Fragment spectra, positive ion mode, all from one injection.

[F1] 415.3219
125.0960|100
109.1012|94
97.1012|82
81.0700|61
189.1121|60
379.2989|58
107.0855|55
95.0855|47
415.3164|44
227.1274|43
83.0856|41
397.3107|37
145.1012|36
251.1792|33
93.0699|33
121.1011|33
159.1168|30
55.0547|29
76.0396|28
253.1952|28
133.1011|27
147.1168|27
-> Ion formula C27H43O3+; adduct and structure open. Likely class: Steroids and steroid derivatives. It comes off at 4.1 min.
Peak assignments: m/z 55.0547 C4H7+; m/z 81.0700 C6H9+; m/z 83.0856 C6H11+; m/z 93.0699 C7H9+; m/z 95.0855 C7H11+; m/z 97.1012 C7H13+; m/z 107.0855 C8H11+; m/z 109.1012 C8H13+; m/z 125.0960 C8H13O+; m/z 145.1012 C11H13+; m/z 147.1168 C11H15+; m/z 159.1168 C12H15+; m/z 253.1952 C19H25+; m/z 379.2989 C27H39O+ (loss of 2 H2O); m/z 397.3107 C27H41O2+ (loss of H2O); m/z 415.3164 C27H43O3+ precursor

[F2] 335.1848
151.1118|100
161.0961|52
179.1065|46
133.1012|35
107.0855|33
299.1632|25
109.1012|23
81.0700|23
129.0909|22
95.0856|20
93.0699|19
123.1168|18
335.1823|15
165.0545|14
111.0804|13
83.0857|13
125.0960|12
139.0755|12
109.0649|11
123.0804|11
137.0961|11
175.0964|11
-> Ion formula C19H27O5+; adduct and structure open. It comes off at 4.1 min.
Peak assignments: m/z 81.0700 C6H9+; m/z 83.0857 C6H11+; m/z 93.0699 C7H9+; m/z 95.0856 C7H11+; m/z 107.0855 C8H11+; m/z 109.0649 C7H9O+; m/z 109.1012 C8H13+; m/z 111.0804 C7H11O+; m/z 123.0804 C8H11O+; m/z 123.1168 C9H15+; m/z 125.0960 C8H13O+; m/z 129.0909 C7H13O2+; m/z 137.0961 C9H13O+; m/z 139.0755 C8H11O2+; m/z 151.1118 C10H15O+; m/z 161.0961 C11H13O+; m/z 165.0545 C9H9O3+; m/z 175.0964 C8H15O4+; m/z 179.1065 C11H15O2+; m/z 299.1632 C19H23O3+ (loss of 2 H2O); m/z 335.1823 C19H27O5+ precursor

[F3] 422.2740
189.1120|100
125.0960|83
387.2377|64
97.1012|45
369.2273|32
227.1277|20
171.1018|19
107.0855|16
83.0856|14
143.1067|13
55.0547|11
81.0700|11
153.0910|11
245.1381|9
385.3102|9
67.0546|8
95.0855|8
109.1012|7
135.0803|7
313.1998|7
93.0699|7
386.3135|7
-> Likely formula C20H36O8 ([M+NH4]+, ion C20H40NO8+). It comes off at 4.1 min.
Peak assignments: m/z 55.0547 C4H7+; m/z 67.0546 C5H7+; m/z 81.0700 C6H9+; m/z 83.0856 C6H11+; m/z 93.0699 C7H9+; m/z 95.0855 C7H11+; m/z 97.1012 C7H13+; m/z 107.0855 C8H11+; m/z 109.1012 C8H13+; m/z 125.0960 C8H13O+; m/z 135.0803 C9H11O+; m/z 143.1067 C8H15O2+; m/z 153.0910 C9H13O2+; m/z 171.1018 C9H15O3+; m/z 189.1120 C9H17O4+; m/z 227.1277 C12H19O4+; m/z 245.1381 C12H21O5+; m/z 313.1998 C17H29O5+; m/z 369.2273 C20H33O6+ (loss of 2 H2O + NH3); m/z 387.2377 C20H35O7+ (loss of H2O + NH3)

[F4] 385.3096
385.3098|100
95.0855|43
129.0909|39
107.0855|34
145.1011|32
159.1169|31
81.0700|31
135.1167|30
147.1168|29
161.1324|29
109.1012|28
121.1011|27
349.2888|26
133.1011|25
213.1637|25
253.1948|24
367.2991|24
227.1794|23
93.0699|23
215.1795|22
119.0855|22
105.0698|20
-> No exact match. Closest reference: 24-oxocholesterol (LMST01010133), CC(C)C(=O)CCC(C)C1CCC2C3CC=C4CC(O)CCC4(C)C3CCC12C ([M+H-H2O]+ 383.3308), shifted by +1.9793 (+O -CH2). That gives C26H41O2+. The scaffold is a hypothesis. It comes off at 4.1 min.
Peak assignments: m/z 81.0700 C6H9+; m/z 93.0699 C7H9+; m/z 95.0855 C7H11+; m/z 105.0698 C8H9+; m/z 107.0855 C8H11+; m/z 109.1012 C8H13+; m/z 119.0855 C9H11+; m/z 129.0909 C7H13O2+; m/z 145.1011 C11H13+; m/z 147.1168 C11H15+; m/z 159.1169 C12H15+; m/z 161.1324 C12H17+; m/z 213.1637 C16H21+; m/z 215.1795 C16H23+; m/z 253.1948 C19H25+; m/z 367.2991 C26H39O+ (loss of H2O); m/z 385.3098 C26H41O2+ precursor

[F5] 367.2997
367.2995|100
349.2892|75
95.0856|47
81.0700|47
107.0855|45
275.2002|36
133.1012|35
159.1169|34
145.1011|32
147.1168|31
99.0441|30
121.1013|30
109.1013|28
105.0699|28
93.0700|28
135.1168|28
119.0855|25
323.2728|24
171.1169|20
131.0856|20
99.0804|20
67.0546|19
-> Ion formula C26H39O+; adduct and structure open. May be an in-source fragment of F4. It comes off at 4.2 min.
Peak assignments: m/z 67.0546 C5H7+; m/z 81.0700 C6H9+; m/z 93.0700 C7H9+; m/z 95.0856 C7H11+; m/z 99.0804 C6H11O+; m/z 105.0699 C8H9+; m/z 107.0855 C8H11+; m/z 109.1013 C8H13+; m/z 119.0855 C9H11+; m/z 131.0856 C10H11+; m/z 145.1011 C11H13+; m/z 147.1168 C11H15+; m/z 159.1169 C12H15+; m/z 171.1169 C13H15+; m/z 323.2728 C24H35+ (loss of C2H4O); m/z 349.2892 C26H37+ (loss of H2O); m/z 367.2995 C26H39O+ precursor

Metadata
Species: Homo sapiens
MS platform: Q Exactive
Clinical group: healthy
Extract: ethanol-water (9:1)
Material: feces
Method: C18 positive ESI, Q Exactive
Data set: Amerindians UrbanizationGradient
